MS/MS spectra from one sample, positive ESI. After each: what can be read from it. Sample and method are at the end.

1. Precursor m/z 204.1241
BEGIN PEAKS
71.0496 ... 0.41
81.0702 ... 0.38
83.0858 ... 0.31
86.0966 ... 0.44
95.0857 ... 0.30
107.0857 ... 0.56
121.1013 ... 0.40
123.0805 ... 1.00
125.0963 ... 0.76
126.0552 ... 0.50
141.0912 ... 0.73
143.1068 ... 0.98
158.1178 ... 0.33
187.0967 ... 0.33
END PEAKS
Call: Assigned ions: 143.1068 C8H15O2+, 141.0912 C8H13O2+, 125.0963 C8H13O+, 123.0805 C8H11O+, 107.0857 C8H11+, 71.0496 C4H7O+. Composition C9H18NO4+; not identified further. Retention time: 119 s.

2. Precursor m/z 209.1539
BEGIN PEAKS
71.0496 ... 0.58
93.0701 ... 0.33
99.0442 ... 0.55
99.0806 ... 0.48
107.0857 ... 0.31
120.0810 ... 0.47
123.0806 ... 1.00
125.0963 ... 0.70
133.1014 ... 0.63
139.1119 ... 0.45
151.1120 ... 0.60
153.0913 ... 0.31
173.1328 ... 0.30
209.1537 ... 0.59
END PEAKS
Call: Fragments: 151.1120 C10H15O+, 133.1014 C10H13+, 125.0963 C8H13O+, 123.0806 C8H11O+. Formula only (level 4): ion C13H21O2+; adduct uncertain. Retention time: 119 s.

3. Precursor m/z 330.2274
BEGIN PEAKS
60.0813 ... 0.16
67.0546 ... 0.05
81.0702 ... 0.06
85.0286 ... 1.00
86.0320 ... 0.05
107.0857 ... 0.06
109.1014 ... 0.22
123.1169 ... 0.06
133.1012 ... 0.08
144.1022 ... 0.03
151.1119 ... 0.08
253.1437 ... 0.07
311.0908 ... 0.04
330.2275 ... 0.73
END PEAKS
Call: Assigned ions: 253.1437 C14H21O4+, 151.1119 C10H15O+, 133.1012 C10H13+, 109.1014 C8H13+, 85.0286 C4H5O2+, 60.0813 C3H10N+. Level 3: CAR 10:1;O | C17H31NO5 | [M+H]+. Retention time: 121 s.

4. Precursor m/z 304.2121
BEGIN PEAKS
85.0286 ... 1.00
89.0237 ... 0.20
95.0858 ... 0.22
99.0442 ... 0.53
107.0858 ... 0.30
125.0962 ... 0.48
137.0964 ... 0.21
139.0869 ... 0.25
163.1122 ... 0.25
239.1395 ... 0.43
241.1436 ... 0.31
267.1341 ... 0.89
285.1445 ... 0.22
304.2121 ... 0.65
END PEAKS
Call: Assigned ions: 241.1436 C13H21O4+, 125.0962 C8H13O+, 99.0442 C5H7O2+, 85.0286 C4H5O2+. Lipid: CAR 8:0;O (C15H29NO5, [M+H]+). Retention time: 124 s.

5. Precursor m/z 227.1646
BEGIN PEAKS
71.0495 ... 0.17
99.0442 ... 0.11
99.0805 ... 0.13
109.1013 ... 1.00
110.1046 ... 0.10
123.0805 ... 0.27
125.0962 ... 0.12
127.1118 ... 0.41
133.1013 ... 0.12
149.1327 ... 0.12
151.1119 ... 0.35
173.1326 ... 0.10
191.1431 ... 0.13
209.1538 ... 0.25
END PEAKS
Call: Assigned ions: 151.1119 C10H15O+, 127.1118 C8H15O+, 123.0805 C8H11O+, 109.1013 C8H13+. Composition C13H23O3+; not identified further. Retention time: 130 s.

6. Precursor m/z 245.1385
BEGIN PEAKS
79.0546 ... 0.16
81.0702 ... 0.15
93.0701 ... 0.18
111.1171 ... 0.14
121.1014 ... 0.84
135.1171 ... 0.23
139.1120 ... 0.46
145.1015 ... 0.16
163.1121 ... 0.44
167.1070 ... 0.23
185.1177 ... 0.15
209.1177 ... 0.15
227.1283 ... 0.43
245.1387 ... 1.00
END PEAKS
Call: Fragment formulas: 227.1283 C12H19O4+, 163.1121 C11H15O+, 139.1120 C9H15O+, 121.1014 C9H13+. Ion C12H21O5+, likely [M+H]+ of C12H20O5; structure open. Retention time: 142 s.
Candidates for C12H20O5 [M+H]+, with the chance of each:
- Pandangolide 1a, CC1CCCCCC(O)C(=O)C(O)CC(=O)O1, p=0.09
- 6-[5-(carboxymethyl)oxolan-2-yl]hexanoic acid, O=C(O)CCCCCC1CCC(CC(=O)O)O1, p=0.05
- O=C(O)CCCCCCCC1OC(=O)CC1O, p=0.03
- other, p=0.83

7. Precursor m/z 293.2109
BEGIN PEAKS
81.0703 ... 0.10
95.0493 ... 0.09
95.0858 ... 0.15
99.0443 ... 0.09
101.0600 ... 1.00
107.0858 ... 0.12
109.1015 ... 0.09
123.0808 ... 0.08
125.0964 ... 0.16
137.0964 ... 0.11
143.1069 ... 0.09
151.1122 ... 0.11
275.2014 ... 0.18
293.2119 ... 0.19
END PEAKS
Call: Fragment formulas: 275.2014 C18H27O2+, 125.0964 C8H13O+, 101.0600 C5H9O2+. Composition C18H29O3+; not identified further. Retention time: 157 s.

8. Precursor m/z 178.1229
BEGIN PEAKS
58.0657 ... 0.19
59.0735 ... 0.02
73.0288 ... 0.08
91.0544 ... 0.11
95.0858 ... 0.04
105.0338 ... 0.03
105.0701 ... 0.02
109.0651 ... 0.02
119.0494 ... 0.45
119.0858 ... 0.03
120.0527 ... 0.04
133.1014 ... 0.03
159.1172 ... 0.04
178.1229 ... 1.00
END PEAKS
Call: Fragments: 119.0494 C8H7O+, 95.0858 C7H11+, 91.0544 C7H7+, 58.0657 C3H8N+. Composition C11H16NO+; not identified further. Retention time: 159 s.
Candidates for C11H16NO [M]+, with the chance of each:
- (3-formylphenyl)methyl-trimethylazanium, C[N+](C)(C)Cc1cccc(C=O)c1, p=0.34
- (2-formylphenyl)methyl-trimethylazanium, C[N+](C)(C)Cc1ccccc1C=O, p=0.27
- trimethyl(phenacyl)azanium, C[N+](C)(C)CC(=O)c1ccccc1, p=0.16
- (4-formylphenyl)methyl-trimethylazanium, C[N+](C)(C)Cc1ccc(C=O)cc1, p=0.04
- other, p=0.19

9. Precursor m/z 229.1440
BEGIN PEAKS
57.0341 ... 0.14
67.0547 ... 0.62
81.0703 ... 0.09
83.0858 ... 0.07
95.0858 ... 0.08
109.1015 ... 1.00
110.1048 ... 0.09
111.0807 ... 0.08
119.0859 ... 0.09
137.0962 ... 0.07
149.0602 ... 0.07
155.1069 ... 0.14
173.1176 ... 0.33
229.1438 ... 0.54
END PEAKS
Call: Fragments: 173.1176 C9H17O3+, 109.1015 C8H13+, 67.0547 C5H7+. Composition C12H21O4+; not identified further. Retention time: 172 s.

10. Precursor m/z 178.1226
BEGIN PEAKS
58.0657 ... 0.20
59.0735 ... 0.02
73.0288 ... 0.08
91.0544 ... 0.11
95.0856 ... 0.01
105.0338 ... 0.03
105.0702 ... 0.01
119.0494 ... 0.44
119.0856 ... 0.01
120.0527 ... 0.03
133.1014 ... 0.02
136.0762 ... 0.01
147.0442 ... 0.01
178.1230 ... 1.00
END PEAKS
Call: Fragments: 119.0494 C8H7O+, 91.0544 C7H7+, 58.0657 C3H8N+. Composition C11H16NO+; not identified further. Retention time: 174 s.
Candidates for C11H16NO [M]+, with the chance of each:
- (2-formylphenyl)methyl-trimethylazanium, C[N+](C)(C)Cc1ccccc1C=O, p=0.16
- trimethyl(phenacyl)azanium, C[N+](C)(C)CC(=O)c1ccccc1, p=0.09
- (3-formylphenyl)methyl-trimethylazanium, C[N+](C)(C)Cc1cccc(C=O)c1, p=0.06
- other, p=0.69

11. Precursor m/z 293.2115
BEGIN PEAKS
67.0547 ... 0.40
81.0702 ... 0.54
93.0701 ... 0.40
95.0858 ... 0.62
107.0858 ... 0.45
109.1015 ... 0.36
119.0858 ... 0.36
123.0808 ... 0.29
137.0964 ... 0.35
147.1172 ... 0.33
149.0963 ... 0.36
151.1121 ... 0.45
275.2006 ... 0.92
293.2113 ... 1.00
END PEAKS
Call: Fragments: 275.2006 C18H27O2+, 151.1121 C10H15O+, 107.0858 C8H11+, 95.0858 C7H11+, 81.0702 C6H9+, 67.0547 C5H7+. Composition C18H29O3+; not identified further. Likely class: Fatty Acyls. Retention time: 181 s.

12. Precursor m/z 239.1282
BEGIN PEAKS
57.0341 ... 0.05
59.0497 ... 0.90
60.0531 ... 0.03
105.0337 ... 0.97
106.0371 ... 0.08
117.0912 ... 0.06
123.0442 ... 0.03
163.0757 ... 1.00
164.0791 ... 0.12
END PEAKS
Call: Fragment formulas: 163.0757 C10H11O2+, 105.0337 C7H5O+. Ion C13H19O4+, likely [M+H]+ of C13H18O4; structure open. Likely class: Benzene and substituted derivatives. Retention time: 183 s.
Candidates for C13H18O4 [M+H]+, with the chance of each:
- 1-(1-hydroxypropan-2-yloxy)propan-2-yl benzoate, CC(CO)OCC(C)OC(=O)c1ccccc1, p=0.05
- 3-(3-hydroxypropoxy)propyl benzoate, O=C(OCCCOCCCO)c1ccccc1, p=0.04
- 1-(2-hydroxypropoxy)propan-2-yl benzoate, CC(O)COCC(C)OC(=O)c1ccccc1, p=0.03
- other, p=0.88

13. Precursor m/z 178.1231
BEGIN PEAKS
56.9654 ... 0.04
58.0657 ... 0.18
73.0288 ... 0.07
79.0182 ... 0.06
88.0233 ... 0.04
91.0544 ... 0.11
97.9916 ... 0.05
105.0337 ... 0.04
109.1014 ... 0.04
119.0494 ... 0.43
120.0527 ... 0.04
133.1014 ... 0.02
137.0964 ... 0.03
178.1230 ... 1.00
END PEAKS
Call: Main product ions: 119.0494 C8H7O+, 91.0544 C7H7+, 58.0657 C3H8N+. Composition C11H16NO+; not identified further. Retention time: 190 s.
Candidates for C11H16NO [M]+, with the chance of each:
- (2-formylphenyl)methyl-trimethylazanium, C[N+](C)(C)Cc1ccccc1C=O, p=0.16
- trimethyl(phenacyl)azanium, C[N+](C)(C)CC(=O)c1ccccc1, p=0.09
- (3-formylphenyl)methyl-trimethylazanium, C[N+](C)(C)Cc1cccc(C=O)c1, p=0.06
- other, p=0.69

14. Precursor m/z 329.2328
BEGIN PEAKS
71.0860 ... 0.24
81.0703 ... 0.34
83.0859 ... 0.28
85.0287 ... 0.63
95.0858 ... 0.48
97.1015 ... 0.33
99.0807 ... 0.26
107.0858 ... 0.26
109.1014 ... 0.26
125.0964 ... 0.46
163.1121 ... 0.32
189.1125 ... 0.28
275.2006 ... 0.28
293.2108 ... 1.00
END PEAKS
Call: Fragments: 293.2108 C18H29O3+, 95.0858 C7H11+, 85.0287 C4H5O2+. Ion formula probably C18H33O5+. Retention time: 193 s.

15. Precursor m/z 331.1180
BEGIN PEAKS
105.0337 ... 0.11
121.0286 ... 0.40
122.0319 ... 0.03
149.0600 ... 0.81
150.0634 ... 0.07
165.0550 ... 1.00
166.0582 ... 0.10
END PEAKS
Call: Peaks explained: 165.0550 C9H9O3+, 149.0600 C9H9O2+, 121.0286 C7H5O2+. Ion C18H19O6+, likely [M+H]+ of C18H18O6; structure open. Likely class: Benzene and substituted derivatives. Retention time: 200 s.
Candidates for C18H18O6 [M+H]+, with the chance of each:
- O=C(OCCOCCOC(=O)c1ccc(O)cc1)c1ccccc1 (in silico), p=0.15
- O=C(OCCOCCOC(=O)c1ccccc1O)c1ccccc1 (in silico), p=0.03
- other, p=0.82

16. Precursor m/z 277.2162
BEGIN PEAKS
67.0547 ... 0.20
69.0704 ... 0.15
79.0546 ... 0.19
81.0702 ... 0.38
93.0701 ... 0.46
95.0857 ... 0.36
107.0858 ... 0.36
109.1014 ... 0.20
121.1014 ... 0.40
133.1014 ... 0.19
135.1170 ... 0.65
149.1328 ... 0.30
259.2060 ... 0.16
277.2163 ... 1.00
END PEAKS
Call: Fragments: 135.1170 C10H15+, 121.1014 C9H13+, 107.0858 C8H11+, 95.0857 C7H11+, 93.0701 C7H9+, 81.0702 C6H9+. Composition C18H29O2+; not identified further. Likely class: Fatty Acyls. Retention time: 200 s.

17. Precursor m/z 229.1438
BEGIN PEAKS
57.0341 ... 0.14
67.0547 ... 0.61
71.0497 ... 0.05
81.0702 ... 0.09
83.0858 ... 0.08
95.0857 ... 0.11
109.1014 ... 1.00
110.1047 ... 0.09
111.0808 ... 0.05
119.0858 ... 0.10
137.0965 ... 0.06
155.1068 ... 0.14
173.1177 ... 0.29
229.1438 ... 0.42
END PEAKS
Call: Peaks explained: 173.1177 C9H17O3+, 155.1068 C9H15O2+, 109.1014 C8H13+, 95.0857 C7H11+, 67.0547 C5H7+, 57.0341 C3H5O+. Ion C12H21O4+, likely [M+H]+ of C12H20O4; structure open. Retention time: 207 s.

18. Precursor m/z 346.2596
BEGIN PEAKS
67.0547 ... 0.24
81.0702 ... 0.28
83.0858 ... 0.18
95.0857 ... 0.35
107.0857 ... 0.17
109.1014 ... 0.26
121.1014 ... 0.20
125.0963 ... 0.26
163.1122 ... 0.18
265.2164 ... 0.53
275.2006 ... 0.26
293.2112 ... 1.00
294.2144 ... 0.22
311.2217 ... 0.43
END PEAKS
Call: Peaks explained: 311.2217 C18H31O4+, 293.2112 C18H29O3+, 265.2164 C17H29O2+, 95.0857 C7H11+. Ion C18H36NO5+, likely [M+NH4]+ of C18H32O5; structure open. Likely class: Fatty Acyls. Retention time: 208 s.

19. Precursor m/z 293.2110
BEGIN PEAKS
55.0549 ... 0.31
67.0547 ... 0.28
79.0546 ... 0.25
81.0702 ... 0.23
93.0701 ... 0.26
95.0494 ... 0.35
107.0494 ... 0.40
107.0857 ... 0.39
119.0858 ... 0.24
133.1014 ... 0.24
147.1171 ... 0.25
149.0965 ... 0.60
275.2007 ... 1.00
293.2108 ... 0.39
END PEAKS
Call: Fragment formulas: 275.2007 C18H27O2+, 149.0965 C10H13O+, 107.0857 C8H11+, 107.0494 C7H7O+, 95.0494 C6H7O+, 55.0549 C4H7+. Composition C18H29O3+; not identified further. Likely class: Fatty Acyls. Retention time: 208 s.

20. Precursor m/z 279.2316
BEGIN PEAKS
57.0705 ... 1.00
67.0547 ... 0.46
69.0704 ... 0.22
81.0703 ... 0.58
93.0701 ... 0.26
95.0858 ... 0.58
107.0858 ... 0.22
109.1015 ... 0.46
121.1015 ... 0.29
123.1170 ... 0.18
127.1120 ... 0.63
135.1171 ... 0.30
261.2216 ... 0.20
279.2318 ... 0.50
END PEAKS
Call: Peaks explained: 127.1120 C8H15O+, 109.1015 C8H13+, 95.0858 C7H11+, 81.0703 C6H9+, 67.0547 C5H7+, 57.0705 C4H9+. Composition C18H31O2+; not identified further. Retention time: 211 s.

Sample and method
Organism or sample type: Homo sapiens
Instrument: Q Exactive
Method: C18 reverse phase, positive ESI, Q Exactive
Extract: ethanol-water (9:1)
Time: day 4
Material: feces
